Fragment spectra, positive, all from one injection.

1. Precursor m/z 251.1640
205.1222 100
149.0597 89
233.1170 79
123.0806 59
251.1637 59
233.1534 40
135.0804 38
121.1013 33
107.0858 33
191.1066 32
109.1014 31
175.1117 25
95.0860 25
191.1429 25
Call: Likely formula C15H22O3 ([M+H]+, ion C15H23O3+). Estimated probability 0.93. Elutes at 476 s.
Fragment ions: 251.1637 precursor | 233.1534 C15H21O2+ loss of H2O | 205.1222 C13H17O2+ loss of C2H6O | 191.1429 C13H19O+ loss of C2H4O2 | 191.1066 C12H15O2+ loss of C3H8O | 175.1117 C12H15O+ loss of C3H8O2 | 149.0597 C9H9O2+ loss of C6H14O | 109.1014 C8H13+ loss of C7H10O3 | 107.0858 C8H11+ loss of C7H12O3 | 95.0860 C7H11+ loss of C8H12O3

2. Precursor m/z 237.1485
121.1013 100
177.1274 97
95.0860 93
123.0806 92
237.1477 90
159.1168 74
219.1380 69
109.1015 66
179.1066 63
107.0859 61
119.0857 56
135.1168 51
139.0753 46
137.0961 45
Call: Level 3: related to the [M+H]+ ion of Walleminone, C=C1CC(O)C(O)C(C)C(=O)CC2C1CC2(C)C, with -CH4 (-16.0313 Da). That gives C14H20O3 ([M+H]+). The link is tentative. Elutes at 477 s.
Fragment ions: 237.1477 precursor | 219.1380 C14H19O2+ loss of H2O | 179.1066 C11H15O2+ loss of C3H6O | 159.1168 C12H15+ loss of C2H6O3 | 139.0753 C8H11O2+ loss of C6H10O | 135.1168 C10H15+ loss of C4H6O3 | 119.0857 C9H11+ loss of C5H10O3 | 109.1015 C8H13+ loss of C6H8O3 | 107.0859 C8H11+ loss of C6H10O3 | 95.0860 C7H11+ loss of C7H10O3

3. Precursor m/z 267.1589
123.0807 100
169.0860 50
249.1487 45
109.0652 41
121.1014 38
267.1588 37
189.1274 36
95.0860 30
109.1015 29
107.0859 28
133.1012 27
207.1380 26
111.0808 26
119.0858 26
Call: The ion is C15H23O4+. Estimated probability 1.00. Elutes at 477 s.
Fragment ions: 267.1588 precursor | 249.1487 C15H21O3+ loss of H2O | 207.1380 C13H19O2+ loss of C2H4O2 | 189.1274 C13H17O+ loss of C2H6O3 | 169.0860 C9H13O3+ loss of C6H10O | 119.0858 C9H11+ loss of C6H12O4 | 111.0808 C7H11O+ loss of C8H12O3 | 109.1015 C8H13+ loss of C7H10O4 | 109.0652 C7H9O+ loss of C8H14O3 | 107.0859 C8H11+ loss of C7H12O4 | 95.0860 C7H11+ loss of C8H12O4

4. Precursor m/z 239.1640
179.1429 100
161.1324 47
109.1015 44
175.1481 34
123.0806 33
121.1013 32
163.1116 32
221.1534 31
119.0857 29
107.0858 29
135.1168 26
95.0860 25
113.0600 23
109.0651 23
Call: The ion is C14H23O3+. Estimated probability 1.00. Elutes at 478 s.
Fragment ions: 221.1534 C14H21O2+ loss of H2O | 179.1429 C12H19O+ loss of C2H4O2 | 175.1481 C13H19+ loss of CH2O2 + H2O | 163.1116 C11H15O+ loss of C3H8O2 | 161.1324 C12H17+ loss of C2H6O3 | 135.1168 C10H15+ loss of C4H8O3 | 119.0857 C9H11+ loss of C5H12O3 | 113.0600 C6H9O2+ loss of C8H14O | 109.1015 C8H13+ loss of C6H10O3 | 109.0651 C7H9O+ loss of C7H14O2 | 107.0858 C8H11+ loss of C6H12O3 | 95.0860 C7H11+ loss of C7H12O3

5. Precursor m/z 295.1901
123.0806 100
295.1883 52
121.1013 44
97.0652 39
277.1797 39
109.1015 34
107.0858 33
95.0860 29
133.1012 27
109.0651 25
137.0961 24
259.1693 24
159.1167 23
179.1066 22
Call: Unknown. Elutes at 478 s.

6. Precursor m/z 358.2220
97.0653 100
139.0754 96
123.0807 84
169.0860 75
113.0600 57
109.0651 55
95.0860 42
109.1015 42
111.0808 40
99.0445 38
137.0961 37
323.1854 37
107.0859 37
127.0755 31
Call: Likely formula C18H28O6 ([M+NH4]+, ion C18H32NO6+). Estimated probability 0.97. Elutes at 479 s.
Fragment ions: 323.1854 C18H27O5+ loss of H2O + NH3 | 169.0860 C9H13O3+ loss of C9H19NO3 | 139.0754 C8H11O2+ | 127.0755 C7H11O2+ | 113.0600 C6H9O2+ | 111.0808 C7H11O+ | 109.1015 C8H13+ | 109.0651 C7H9O+ | 107.0859 C8H11+ | 99.0445 C5H7O2+ | 97.0653 C6H9O+ | 95.0860 C7H11+

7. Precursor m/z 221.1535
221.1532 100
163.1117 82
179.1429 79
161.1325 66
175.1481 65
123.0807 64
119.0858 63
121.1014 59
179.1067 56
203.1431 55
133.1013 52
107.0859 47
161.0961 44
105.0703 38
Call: The ion is C14H21O2+. Estimated probability 1.00. Elutes at 479 s.
Fragment ions: 221.1532 precursor | 203.1431 C14H19O+ loss of H2O | 179.1429 C12H19O+ loss of C2H2O | 179.1067 C11H15O2+ loss of C3H6 | 175.1481 C13H19+ loss of CH2O2 | 163.1117 C11H15O+ loss of C3H6O | 161.1325 C12H17+ loss of C2H4O2 | 161.0961 C11H13O+ loss of C3H8O | 119.0858 C9H11+ loss of C5H10O2 | 107.0859 C8H11+ loss of C6H10O2 | 105.0703 C8H9+ loss of C6H12O2

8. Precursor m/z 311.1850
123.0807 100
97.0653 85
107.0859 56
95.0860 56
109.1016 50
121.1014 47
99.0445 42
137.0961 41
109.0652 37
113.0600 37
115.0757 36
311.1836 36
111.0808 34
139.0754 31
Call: The ion is C17H27O5+. Estimated probability 0.93. Elutes at 480 s.
Fragment ions: 311.1836 precursor | 139.0754 C8H11O2+ loss of C9H16O3 | 115.0757 C6H11O2+ loss of C11H16O3 | 113.0600 C6H9O2+ loss of C11H18O3 | 111.0808 C7H11O+ | 109.1016 C8H13+ | 109.0652 C7H9O+ | 107.0859 C8H11+ | 99.0445 C5H7O2+ | 97.0653 C6H9O+ | 95.0860 C7H11+

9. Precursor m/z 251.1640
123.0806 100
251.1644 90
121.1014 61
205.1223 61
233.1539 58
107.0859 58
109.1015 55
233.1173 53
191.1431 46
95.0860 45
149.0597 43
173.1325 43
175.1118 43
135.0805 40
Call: The ion is C15H23O3+. Estimated probability 1.00. Elutes at 482 s.
Fragment ions: 251.1644 precursor | 233.1539 C15H21O2+ loss of H2O | 205.1223 C13H17O2+ loss of C2H6O | 191.1431 C13H19O+ loss of C2H4O2 | 175.1118 C12H15O+ loss of C3H8O2 | 173.1325 C13H17+ loss of C2H6O3 | 149.0597 C9H9O2+ loss of C6H14O | 109.1015 C8H13+ loss of C7H10O3 | 107.0859 C8H11+ loss of C7H12O3 | 95.0860 C7H11+ loss of C8H12O3

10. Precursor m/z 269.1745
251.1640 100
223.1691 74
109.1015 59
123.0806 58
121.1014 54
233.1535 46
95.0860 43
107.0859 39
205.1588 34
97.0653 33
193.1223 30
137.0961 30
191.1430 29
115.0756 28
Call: The ion is C15H25O4+. Estimated probability 1.00. Elutes at 482 s.
Ranked candidates for C15H24O4 [M+H]+: Deoxydihydro-artemisinin, CC1CCC2C(C)C(O)OC3OC4(C)CCC1C32O4 0.04 | CC1=CC(=O)CC(C)(C)C1(O)CCC(C)CC(=O)O 0.04 | CC1CCC2C(C)COC3OC4(C)CCC1C32OO4 0.03 | CC1CCC2C(C)COC34OOC(C)(CCC1C23)O4 0.03 | none of these 0.86
Fragment ions: 251.1640 C15H23O3+ loss of H2O | 233.1535 C15H21O2+ loss of 2 H2O | 223.1691 C14H23O2+ loss of CH2O2 | 205.1588 C14H21O+ loss of CH2O2 + H2O | 193.1223 C12H17O2+ loss of C3H8O2 | 191.1430 C13H19O+ loss of C2H6O3 | 115.0756 C6H11O2+ loss of C9H14O2 | 109.1015 C8H13+ loss of C7H12O4 | 107.0859 C8H11+ loss of C7H14O4 | 97.0653 C6H9O+ loss of C9H16O3 | 95.0860 C7H11+ loss of C8H14O4

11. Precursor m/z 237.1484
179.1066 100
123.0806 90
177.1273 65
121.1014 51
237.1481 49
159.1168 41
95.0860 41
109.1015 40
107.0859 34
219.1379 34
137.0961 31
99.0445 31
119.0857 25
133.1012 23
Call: The ion is C14H21O3+. Estimated probability 1.00. Elutes at 483 s.
Ranked candidates for C14H20O3 [M+H]+: CC(=O)C=C(C)C12OOC(C=C1C)CC2(C)C 0.17 | CC(=O)C=C(C)C12OC1(C)C1OC1CC2(C)C 0.05 | none of these 0.78
Fragment ions: 237.1481 precursor | 219.1379 C14H19O2+ loss of H2O | 179.1066 C11H15O2+ loss of C3H6O | 177.1273 C12H17O+ loss of C2H4O2 | 159.1168 C12H15+ loss of C2H6O3 | 119.0857 C9H11+ loss of C5H10O3 | 109.1015 C8H13+ loss of C6H8O3 | 107.0859 C8H11+ loss of C6H10O3 | 99.0445 C5H7O2+ loss of C9H14O | 95.0860 C7H11+ loss of C7H10O3

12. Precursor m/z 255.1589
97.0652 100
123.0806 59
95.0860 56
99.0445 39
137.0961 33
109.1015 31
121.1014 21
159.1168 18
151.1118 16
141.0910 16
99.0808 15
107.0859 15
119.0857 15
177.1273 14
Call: The ion is C14H23O4+. Estimated probability 0.99. Elutes at 484 s.
Fragment ions: 177.1273 C12H17O+ loss of C2H6O3 | 159.1168 C12H15+ loss of C2H8O4 | 151.1118 C10H15O+ loss of C4H8O3 | 141.0910 C8H13O2+ loss of C6H10O2 | 119.0857 C9H11+ loss of C5H12O4 | 109.1015 C8H13+ loss of C6H10O4 | 107.0859 C8H11+ loss of C6H12O4 | 99.0808 C6H11O+ loss of C8H12O3 | 99.0445 C5H7O2+ loss of C9H16O2 | 97.0652 C6H9O+ loss of C8H14O3 | 95.0860 C7H11+ loss of C7H12O4

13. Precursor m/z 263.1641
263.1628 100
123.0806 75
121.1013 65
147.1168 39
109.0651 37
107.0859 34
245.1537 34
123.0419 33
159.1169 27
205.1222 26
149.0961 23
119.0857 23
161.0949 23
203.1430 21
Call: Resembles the [M+H-2H2O]+ spectrum of Dihydroartemisinin (CC1CCC2C(C)C(O)OC3OC4(C)CCC1C32OO4, m/z 249.1485); the precursor differs by +CH2. That gives C16H23O3+. The formula is firmer than the structure. Elutes at 484 s.
Fragment ions: 263.1628 precursor | 245.1537 C16H21O2+ loss of H2O | 205.1222 C13H17O2+ loss of C3H6O | 203.1430 C14H19O+ loss of C2H4O2 | 159.1169 C12H15+ loss of C4H8O3 | 147.1168 C11H15+ loss of C5H8O3 | 119.0857 C9H11+ loss of C7H12O3 | 109.0651 C7H9O+ loss of C9H14O2 | 107.0859 C8H11+ loss of C8H12O3

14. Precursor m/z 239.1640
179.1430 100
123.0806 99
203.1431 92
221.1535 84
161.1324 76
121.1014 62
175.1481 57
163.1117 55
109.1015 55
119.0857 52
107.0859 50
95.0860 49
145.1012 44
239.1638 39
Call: The ion is C14H23O3+. Estimated probability 1.00. Elutes at 484 s.
Fragment ions: 239.1638 precursor | 221.1535 C14H21O2+ loss of H2O | 203.1431 C14H19O+ loss of 2 H2O | 179.1430 C12H19O+ loss of C2H4O2 | 175.1481 C13H19+ loss of CH2O2 + H2O | 163.1117 C11H15O+ loss of C3H8O2 | 161.1324 C12H17+ loss of C2H6O3 | 145.1012 C11H13+ loss of C3H10O3 | 119.0857 C9H11+ loss of C5H12O3 | 109.1015 C8H13+ loss of C6H10O3 | 107.0859 C8H11+ loss of C6H12O3 | 95.0860 C7H11+ loss of C7H12O3

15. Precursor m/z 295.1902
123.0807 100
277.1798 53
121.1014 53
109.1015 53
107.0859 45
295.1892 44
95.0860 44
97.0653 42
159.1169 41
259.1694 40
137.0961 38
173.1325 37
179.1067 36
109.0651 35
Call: The ion is C17H27O4+. Estimated probability 0.99. Elutes at 484 s.
Fragment ions: 295.1892 precursor | 277.1798 C17H25O3+ loss of H2O | 259.1694 C17H23O2+ loss of 2 H2O | 179.1067 C11H15O2+ loss of C6H12O2 | 173.1325 C13H17+ loss of C4H10O4 | 159.1169 C12H15+ loss of C5H12O4 | 109.1015 C8H13+ loss of C9H14O4 | 109.0651 C7H9O+ loss of C10H18O3 | 107.0859 C8H11+ loss of C9H16O4 | 97.0653 C6H9O+ loss of C11H18O3 | 95.0860 C7H11+

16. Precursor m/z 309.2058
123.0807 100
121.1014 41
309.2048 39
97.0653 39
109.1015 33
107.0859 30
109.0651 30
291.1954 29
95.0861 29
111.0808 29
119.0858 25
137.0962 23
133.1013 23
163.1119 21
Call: The ion is C18H29O4+. Estimated probability 0.98. Elutes at 485 s.
Fragment ions: 309.2048 precursor | 291.1954 C18H27O3+ loss of H2O | 163.1119 C11H15O+ loss of C7H14O3 | 119.0858 C9H11+ loss of C9H18O4 | 111.0808 C7H11O+ loss of C11H18O3 | 109.1015 C8H13+ | 109.0651 C7H9O+ | 107.0859 C8H11+ | 97.0653 C6H9O+ | 95.0861 C7H11+

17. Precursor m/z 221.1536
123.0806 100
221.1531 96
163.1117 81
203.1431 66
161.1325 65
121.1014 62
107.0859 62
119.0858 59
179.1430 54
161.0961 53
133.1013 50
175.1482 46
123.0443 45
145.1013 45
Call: The ion is C14H21O2+. Estimated probability 1.00. Elutes at 486 s.
Fragment ions: 221.1531 precursor | 203.1431 C14H19O+ loss of H2O | 179.1430 C12H19O+ loss of C2H2O | 175.1482 C13H19+ loss of CH2O2 | 163.1117 C11H15O+ loss of C3H6O | 161.1325 C12H17+ loss of C2H4O2 | 161.0961 C11H13O+ loss of C3H8O | 145.1013 C11H13+ loss of C3H8O2 | 123.0443 C7H7O2+ loss of C7H14 | 119.0858 C9H11+ loss of C5H10O2 | 107.0859 C8H11+ loss of C6H10O2

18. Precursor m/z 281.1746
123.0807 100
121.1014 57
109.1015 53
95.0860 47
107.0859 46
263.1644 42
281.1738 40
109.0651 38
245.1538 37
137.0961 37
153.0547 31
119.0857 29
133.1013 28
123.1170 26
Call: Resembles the [M+H-H2O]+ spectrum of Dihydroartemisinin (CC1CCC2C(C)C(O)OC3OC4(C)CCC1C32OO4, m/z 267.1591); the precursor differs by +CH2. Ion formula C16H25O4+. The formula is firmer than the structure. Elutes at 486 s.
Fragment ions: 281.1738 precursor | 263.1644 C16H23O3+ loss of H2O | 245.1538 C16H21O2+ loss of 2 H2O | 119.0857 C9H11+ loss of C7H14O4 | 109.1015 C8H13+ loss of C8H12O4 | 109.0651 C7H9O+ loss of C9H16O3 | 107.0859 C8H11+ loss of C8H14O4 | 95.0860 C7H11+ loss of C9H14O4

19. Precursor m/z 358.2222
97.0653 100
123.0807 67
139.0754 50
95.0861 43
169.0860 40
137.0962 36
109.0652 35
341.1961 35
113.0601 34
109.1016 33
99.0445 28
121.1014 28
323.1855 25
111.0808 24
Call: Likely formula C18H28O6 ([M+NH4]+, ion C18H32NO6+). Estimated probability 0.77. Elutes at 487 s.
Fragment ions: 341.1961 C18H29O6+ loss of NH3 | 323.1855 C18H27O5+ loss of H2O + NH3 | 169.0860 C9H13O3+ loss of C9H19NO3 | 139.0754 C8H11O2+ | 113.0601 C6H9O2+ | 111.0808 C7H11O+ | 109.1016 C8H13+ | 109.0652 C7H9O+ | 99.0445 C5H7O2+ | 97.0653 C6H9O+ | 95.0861 C7H11+

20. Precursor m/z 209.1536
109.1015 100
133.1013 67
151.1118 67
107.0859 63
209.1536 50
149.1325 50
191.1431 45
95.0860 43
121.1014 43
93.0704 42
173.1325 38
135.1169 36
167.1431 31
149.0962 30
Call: The ion is C13H21O2+. Estimated probability 1.00. Elutes at 487 s.
Fragment ions: 209.1536 precursor | 191.1431 C13H19O+ loss of H2O | 173.1325 C13H17+ loss of 2 H2O | 167.1431 C11H19O+ loss of C2H2O | 151.1118 C10H15O+ loss of C3H6O | 149.1325 C11H17+ loss of C2H4O2 | 135.1169 C10H15+ loss of C3H6O2 | 109.1015 C8H13+ loss of C5H8O2 | 107.0859 C8H11+ loss of C5H10O2 | 95.0860 C7H11+ loss of C6H10O2 | 93.0704 C7H9+ loss of C6H12O2

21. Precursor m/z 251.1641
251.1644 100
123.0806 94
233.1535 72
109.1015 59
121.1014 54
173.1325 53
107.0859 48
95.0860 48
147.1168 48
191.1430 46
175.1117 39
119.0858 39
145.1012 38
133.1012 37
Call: The ion is C15H23O3+. Estimated probability 1.00. Elutes at 488 s.
Fragment ions: 251.1644 precursor | 233.1535 C15H21O2+ loss of H2O | 191.1430 C13H19O+ loss of C2H4O2 | 175.1117 C12H15O+ loss of C3H8O2 | 173.1325 C13H17+ loss of C2H6O3 | 147.1168 C11H15+ loss of C4H8O3 | 145.1012 C11H13+ loss of C4H10O3 | 119.0858 C9H11+ loss of C6H12O3 | 109.1015 C8H13+ loss of C7H10O3 | 107.0859 C8H11+ loss of C7H12O3 | 95.0860 C7H11+ loss of C8H12O3

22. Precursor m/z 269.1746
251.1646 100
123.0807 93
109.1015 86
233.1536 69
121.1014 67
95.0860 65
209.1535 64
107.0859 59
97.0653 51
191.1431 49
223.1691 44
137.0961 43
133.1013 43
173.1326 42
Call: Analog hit: Dihydroartemisinin | CC1CCC2C(C)C(O)OC3OC4(C)CCC1C32OO4 | [M+H-H2O]+ | delta +2.0157 | +H2. Ion formula C15H25O4+. Suggests two more hydrogens (a reduced form). The link is tentative. Elutes at 488 s.
Fragment ions: 251.1646 C15H23O3+ loss of H2O | 233.1536 C15H21O2+ loss of 2 H2O | 223.1691 C14H23O2+ loss of CH2O2 | 209.1535 C13H21O2+ loss of C2H4O2 | 191.1431 C13H19O+ loss of C2H6O3 | 173.1326 C13H17+ loss of C2H8O4 | 109.1015 C8H13+ loss of C7H12O4 | 107.0859 C8H11+ loss of C7H14O4 | 97.0653 C6H9O+ loss of C9H16O3 | 95.0860 C7H11+ loss of C8H14O4

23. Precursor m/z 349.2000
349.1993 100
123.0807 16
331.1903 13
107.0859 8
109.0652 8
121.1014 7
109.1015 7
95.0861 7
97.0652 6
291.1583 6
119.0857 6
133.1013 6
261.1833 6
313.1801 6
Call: No confident match or formula. Elutes at 488 s.

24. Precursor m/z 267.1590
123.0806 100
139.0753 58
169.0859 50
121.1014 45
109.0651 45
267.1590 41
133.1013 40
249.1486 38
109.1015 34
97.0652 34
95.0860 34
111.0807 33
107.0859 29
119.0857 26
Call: The ion is C15H23O4+. Estimated probability 1.00. Elutes at 488 s.
Fragment ions: 267.1590 precursor | 249.1486 C15H21O3+ loss of H2O | 169.0859 C9H13O3+ loss of C6H10O | 139.0753 C8H11O2+ loss of C7H12O2 | 119.0857 C9H11+ loss of C6H12O4 | 111.0807 C7H11O+ loss of C8H12O3 | 109.1015 C8H13+ loss of C7H10O4 | 109.0651 C7H9O+ loss of C8H14O3 | 107.0859 C8H11+ loss of C7H12O4 | 97.0652 C6H9O+ loss of C9H14O3 | 95.0860 C7H11+ loss of C8H12O4

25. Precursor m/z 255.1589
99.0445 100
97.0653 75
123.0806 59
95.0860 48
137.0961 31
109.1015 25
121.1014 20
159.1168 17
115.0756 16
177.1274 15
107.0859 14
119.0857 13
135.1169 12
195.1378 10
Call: The ion is C14H23O4+. Estimated probability 0.99. Elutes at 489 s.
Fragment ions: 195.1378 C12H19O2+ loss of C2H4O2 | 177.1274 C12H17O+ loss of C2H6O3 | 159.1168 C12H15+ loss of C2H8O4 | 135.1169 C10H15+ loss of C4H8O4 | 119.0857 C9H11+ loss of C5H12O4 | 115.0756 C6H11O2+ loss of C8H12O2 | 109.1015 C8H13+ loss of C6H10O4 | 107.0859 C8H11+ loss of C6H12O4 | 99.0445 C5H7O2+ loss of C9H16O2 | 97.0653 C6H9O+ loss of C8H14O3 | 95.0860 C7H11+ loss of C7H12O4

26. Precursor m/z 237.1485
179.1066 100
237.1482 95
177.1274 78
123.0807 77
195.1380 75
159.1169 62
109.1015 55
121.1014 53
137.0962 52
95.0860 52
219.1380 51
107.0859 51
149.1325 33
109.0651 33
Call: The ion is C14H21O3+. Estimated probability 1.00. Elutes at 489 s.
Fragment ions: 237.1482 precursor | 219.1380 C14H19O2+ loss of H2O | 195.1380 C12H19O2+ loss of C2H2O | 179.1066 C11H15O2+ loss of C3H6O | 177.1274 C12H17O+ loss of C2H4O2 | 159.1169 C12H15+ loss of C2H6O3 | 149.1325 C11H17+ loss of C3H4O3 | 109.1015 C8H13+ loss of C6H8O3 | 109.0651 C7H9O+ loss of C7H12O2 | 107.0859 C8H11+ loss of C6H10O3 | 95.0860 C7H11+ loss of C7H10O3

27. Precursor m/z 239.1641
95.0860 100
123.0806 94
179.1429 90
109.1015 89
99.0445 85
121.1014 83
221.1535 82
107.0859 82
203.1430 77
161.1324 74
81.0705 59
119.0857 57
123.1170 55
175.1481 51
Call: The ion is C14H23O3+. Estimated probability 1.00. Elutes at 491 s.
Fragment ions: 221.1535 C14H21O2+ loss of H2O | 203.1430 C14H19O+ loss of 2 H2O | 179.1429 C12H19O+ loss of C2H4O2 | 175.1481 C13H19+ loss of CH2O2 + H2O | 161.1324 C12H17+ loss of C2H6O3 | 123.1170 C9H15+ loss of C5H8O3 | 119.0857 C9H11+ loss of C5H12O3 | 109.1015 C8H13+ loss of C6H10O3 | 107.0859 C8H11+ loss of C6H12O3 | 99.0445 C5H7O2+ loss of C9H16O | 95.0860 C7H11+ loss of C7H12O3 | 81.0705 C6H9+ loss of C8H14O3

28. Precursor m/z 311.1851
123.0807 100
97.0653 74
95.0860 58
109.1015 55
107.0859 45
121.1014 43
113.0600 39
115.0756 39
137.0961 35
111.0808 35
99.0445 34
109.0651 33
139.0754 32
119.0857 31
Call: The ion is C17H27O5+. Estimated probability 0.93. Elutes at 491 s.
Fragment ions: 139.0754 C8H11O2+ loss of C9H16O3 | 119.0857 C9H11+ loss of C8H16O5 | 115.0756 C6H11O2+ loss of C11H16O3 | 113.0600 C6H9O2+ loss of C11H18O3 | 111.0808 C7H11O+ | 109.1015 C8H13+ | 109.0651 C7H9O+ | 107.0859 C8H11+ | 99.0445 C5H7O2+ | 97.0653 C6H9O+ | 95.0860 C7H11+

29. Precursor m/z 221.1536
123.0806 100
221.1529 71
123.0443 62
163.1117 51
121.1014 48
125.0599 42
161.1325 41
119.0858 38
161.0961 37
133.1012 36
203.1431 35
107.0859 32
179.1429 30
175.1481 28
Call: The ion is C14H21O2+. Estimated probability 1.00. Elutes at 491 s.
Fragment ions: 221.1529 precursor | 203.1431 C14H19O+ loss of H2O | 179.1429 C12H19O+ loss of C2H2O | 175.1481 C13H19+ loss of CH2O2 | 163.1117 C11H15O+ loss of C3H6O | 161.1325 C12H17+ loss of C2H4O2 | 161.0961 C11H13O+ loss of C3H8O | 125.0599 C7H9O2+ loss of C7H12 | 123.0443 C7H7O2+ loss of C7H14 | 119.0858 C9H11+ loss of C5H10O2 | 107.0859 C8H11+ loss of C6H10O2

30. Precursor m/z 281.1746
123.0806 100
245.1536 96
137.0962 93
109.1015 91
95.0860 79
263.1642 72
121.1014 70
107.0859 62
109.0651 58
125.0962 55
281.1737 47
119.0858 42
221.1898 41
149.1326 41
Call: The ion is C16H25O4+. Estimated probability 1.00. Elutes at 492 s.
Fragment ions: 281.1737 precursor | 263.1642 C16H23O3+ loss of H2O | 245.1536 C16H21O2+ loss of 2 H2O | 149.1326 C11H17+ loss of C5H8O4 | 125.0962 C8H13O+ loss of C8H12O3 | 119.0858 C9H11+ loss of C7H14O4 | 109.1015 C8H13+ loss of C8H12O4 | 109.0651 C7H9O+ loss of C9H16O3 | 107.0859 C8H11+ loss of C8H14O4 | 95.0860 C7H11+ loss of C9H14O4

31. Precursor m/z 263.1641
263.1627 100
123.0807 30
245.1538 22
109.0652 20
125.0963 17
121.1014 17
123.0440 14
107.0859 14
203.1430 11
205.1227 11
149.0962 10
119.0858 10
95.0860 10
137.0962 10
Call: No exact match. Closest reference: Dihydroartemisinin, CC1CCC2C(C)C(O)OC3OC4(C)CCC1C32OO4 ([M+H-2H2O]+ 249.1485), shifted by +14.0157 (+CH2). That gives C16H23O3+. Treat the relationship as a lead only. Co-elutes with scan 30, which gives this ion as a fragment: possibly formed in the source. Elutes at 492 s.
Fragment ions: 263.1627 precursor | 245.1538 C16H21O2+ loss of H2O | 205.1227 C13H17O2+ loss of C3H6O | 203.1430 C14H19O+ loss of C2H4O2 | 119.0858 C9H11+ loss of C7H12O3 | 109.0652 C7H9O+ loss of C9H14O2 | 107.0859 C8H11+ loss of C8H12O3 | 95.0860 C7H11+ loss of C9H12O3

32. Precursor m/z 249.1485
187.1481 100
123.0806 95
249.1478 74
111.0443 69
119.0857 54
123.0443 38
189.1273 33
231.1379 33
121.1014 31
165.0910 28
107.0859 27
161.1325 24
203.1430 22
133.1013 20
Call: The ion is C15H21O3+. Estimated probability 1.00. Elutes at 492 s.
Fragment ions: 249.1478 precursor | 231.1379 C15H19O2+ loss of H2O | 203.1430 C14H19O+ loss of CH2O2 | 189.1273 C13H17O+ loss of C2H4O2 | 187.1481 C14H19+ loss of CH2O3 | 165.0910 C10H13O2+ loss of C5H8O | 161.1325 C12H17+ loss of C3H4O3 | 123.0443 C7H7O2+ loss of C8H14O | 119.0857 C9H11+ loss of C6H10O3 | 111.0443 C6H7O2+ loss of C9H14O | 107.0859 C8H11+ loss of C7H10O3

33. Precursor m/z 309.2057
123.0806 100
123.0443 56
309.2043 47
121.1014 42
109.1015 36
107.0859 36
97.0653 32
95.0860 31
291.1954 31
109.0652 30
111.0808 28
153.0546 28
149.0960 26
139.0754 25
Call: The ion is C18H29O4+. Estimated probability 0.98. Elutes at 492 s.
Fragment ions: 309.2043 precursor | 291.1954 C18H27O3+ loss of H2O | 153.0546 C8H9O3+ loss of C10H20O | 139.0754 C8H11O2+ loss of C10H18O2 | 123.0443 C7H7O2+ loss of C11H22O2 | 111.0808 C7H11O+ loss of C11H18O3 | 109.1015 C8H13+ | 109.0652 C7H9O+ | 107.0859 C8H11+ | 97.0653 C6H9O+ | 95.0860 C7H11+

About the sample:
Source given for the study: environmental samples
MS platform: Q Exactive
Material: seawater dissolved organic matter
Extract: PPL solid-phase extraction
Project: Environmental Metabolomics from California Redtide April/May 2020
